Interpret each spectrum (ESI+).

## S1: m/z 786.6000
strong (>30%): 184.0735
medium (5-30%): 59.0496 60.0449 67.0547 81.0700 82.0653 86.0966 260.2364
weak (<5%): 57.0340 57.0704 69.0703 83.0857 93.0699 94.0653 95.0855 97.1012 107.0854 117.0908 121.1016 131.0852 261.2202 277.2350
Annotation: Level 3: PC 36:2 | C44H84NO8P | [M+H]+. tR 6.0 min.
Peak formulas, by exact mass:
- 57.0340: C3H5O+
- 57.0704: C4H9+
- 59.0496: C3H7O+
- 60.0449: C2H6NO+
- 67.0547: C5H7+
- 69.0703: C5H9+
- 81.0700: C6H9+
- 82.0653: C5H8N+
- 83.0857: C6H11+
- 86.0966: C5H12N+
- 94.0653: C6H8N+
- 95.0855: C7H11+
- 184.0735: C5H15NO4P+
- 260.2364: C18H30N+
- 261.2202: C18H29O+

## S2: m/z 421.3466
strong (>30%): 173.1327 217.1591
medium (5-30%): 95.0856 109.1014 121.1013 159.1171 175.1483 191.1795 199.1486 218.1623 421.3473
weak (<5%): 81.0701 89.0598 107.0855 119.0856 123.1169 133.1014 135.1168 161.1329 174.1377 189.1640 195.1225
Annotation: The ion is C30H45O+. Confidence 0.98. tR 5.9 min.
Peak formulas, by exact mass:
- 95.0856: C7H11+
- 107.0855: C8H11+
- 109.1014: C8H13+
- 119.0856: C9H11+
- 121.1013: C9H13+
- 123.1169: C9H15+
- 159.1171: C12H15+
- 173.1327: C13H17+
- 175.1483: C13H19+
- 191.1795: C14H23+
- 199.1486: C15H19+
- 217.1591: C15H21O+
- 421.3473: precursor

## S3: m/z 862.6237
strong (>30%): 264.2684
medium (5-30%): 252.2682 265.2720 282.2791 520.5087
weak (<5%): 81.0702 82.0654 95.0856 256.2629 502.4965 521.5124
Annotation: Hex2Cer 18:1;O2/16:0, C46H87NO13, [M+H]+ (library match). tR 6.0 min.
Peak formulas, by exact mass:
- 82.0654: C5H8N+
- 95.0856: C7H11+
- 252.2682: C17H34N+
- 256.2629: C16H34NO+
- 264.2684: C18H34N+
- 282.2791: C18H36NO+
- 502.4965: C34H64NO+
- 520.5087: C34H66NO2+

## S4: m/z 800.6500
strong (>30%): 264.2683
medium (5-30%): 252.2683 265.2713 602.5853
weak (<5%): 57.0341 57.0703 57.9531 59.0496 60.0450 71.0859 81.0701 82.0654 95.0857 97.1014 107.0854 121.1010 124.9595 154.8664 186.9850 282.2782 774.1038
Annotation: Unassigned. tR 6.0 min.

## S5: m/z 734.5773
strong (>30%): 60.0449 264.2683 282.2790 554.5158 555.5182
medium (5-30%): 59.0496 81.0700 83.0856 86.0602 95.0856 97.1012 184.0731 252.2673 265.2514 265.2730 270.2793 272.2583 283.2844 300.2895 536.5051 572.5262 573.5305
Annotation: Ion C40H80NO10+, likely [M+H]+ of C40H79NO10; structure open. Confidence 0.99. tR 5.9 min.
Peak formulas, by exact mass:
- 59.0496: C3H7O+
- 60.0449: C2H6NO+
- 81.0700: C6H9+
- 83.0856: C6H11+
- 86.0602: C4H8NO+
- 95.0856: C7H11+
- 97.1012: C7H13+
- 184.0731: C9H12O4+•
- 252.2673: C17H34N+
- 264.2683: C18H34N+
- 265.2514: C18H33O+
- 270.2793: C17H36NO+
- 272.2583: C16H34NO2+
- 282.2790: C18H36NO+
- 300.2895: C18H38NO2+
- 536.5051: C34H66NO3+ (C6H14O7 lost)
- 554.5158: C34H68NO4+ (C6H12O6 lost)
- 572.5262: C34H70NO5+ (C6H10O5 lost)

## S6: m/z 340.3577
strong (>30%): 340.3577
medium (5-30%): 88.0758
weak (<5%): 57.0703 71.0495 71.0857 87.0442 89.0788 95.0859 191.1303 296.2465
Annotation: Ion C22H46NO+, likely [M+H]+ of C22H45NO; structure open. Confidence 0.98. tR 5.9 min.
Peak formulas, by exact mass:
- 57.0703: C4H9+
- 71.0495: C4H7O+
- 71.0857: C5H11+
- 88.0758: C4H10NO+
- 340.3577: precursor
Possible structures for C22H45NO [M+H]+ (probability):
- N-octadecylbutanamide, CCCCCCCCCCCCCCCCCCNC(=O)CCC 0.47
- 2-methyl-N-octadecylpropanamide, CCCCCCCCCCCCCCCCCCNC(=O)C(C)C 0.04
- not listed 0.49

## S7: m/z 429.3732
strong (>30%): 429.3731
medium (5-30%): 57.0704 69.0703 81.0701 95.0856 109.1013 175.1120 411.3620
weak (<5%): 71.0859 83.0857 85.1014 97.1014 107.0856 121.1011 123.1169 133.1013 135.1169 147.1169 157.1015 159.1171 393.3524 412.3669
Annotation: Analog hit: cholestan-6-oxo-3,5-diol (LMST01010126) | CC(C)CCCC(C)C1CCC2C3CC(=O)C4(O)CC(O)CCC4(C)C3CCC12C | [M+H-H2O]+ | delta +28.0313 | +C2H4. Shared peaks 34, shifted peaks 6. Ion formula C29H49O2+. The formula is firmer than the structure. tR 5.9 min.
Peak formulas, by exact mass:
- 57.0704: C4H9+
- 69.0703: C5H9+
- 71.0859: C5H11+
- 81.0701: C6H9+
- 83.0857: C6H11+
- 85.1014: C6H13+
- 95.0856: C7H11+
- 97.1014: C7H13+
- 107.0856: C8H11+
- 109.1013: C8H13+
- 121.1011: C9H13+
- 123.1169: C9H15+
- 133.1013: C10H13+
- 135.1169: C10H15+
- 147.1169: C11H15+
- 157.1015: C12H13+
- 159.1171: C12H15+
- 175.1120: C12H15O+
- 393.3524: C29H45+ (2 H2O lost)
- 411.3620: C29H47O+ (H2O lost)
- 429.3731: precursor

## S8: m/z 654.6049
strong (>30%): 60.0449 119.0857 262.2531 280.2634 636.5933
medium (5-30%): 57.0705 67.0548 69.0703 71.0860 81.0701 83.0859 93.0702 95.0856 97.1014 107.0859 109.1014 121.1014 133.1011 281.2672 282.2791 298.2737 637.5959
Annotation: The ion is C40H80NO5+. Confidence 0.99. tR 6.0 min.
Peak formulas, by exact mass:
- 57.0705: C4H9+
- 60.0449: C2H6NO+
- 67.0548: C5H7+
- 69.0703: C5H9+
- 71.0860: C5H11+
- 81.0701: C6H9+
- 83.0859: C6H11+
- 93.0702: C7H9+
- 95.0856: C7H11+
- 97.1014: C7H13+
- 107.0859: C8H11+
- 109.1014: C8H13+
- 119.0857: C9H11+
- 121.1014: C9H13+
- 133.1011: C10H13+
- 262.2531: C18H32N+
- 280.2634: C18H34NO+
- 282.2791: C18H36NO+
- 298.2737: C18H36NO2+
- 636.5933: C40H78NO4+ (H2O lost)

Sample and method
Species: Homo sapiens
Instrument: Q Exactive
Sample metadata: method: C18 reverse phase, positive ESI, Q Exactive; time: day 5; extract: ethanol-water (9:1); material: feces
MassIVE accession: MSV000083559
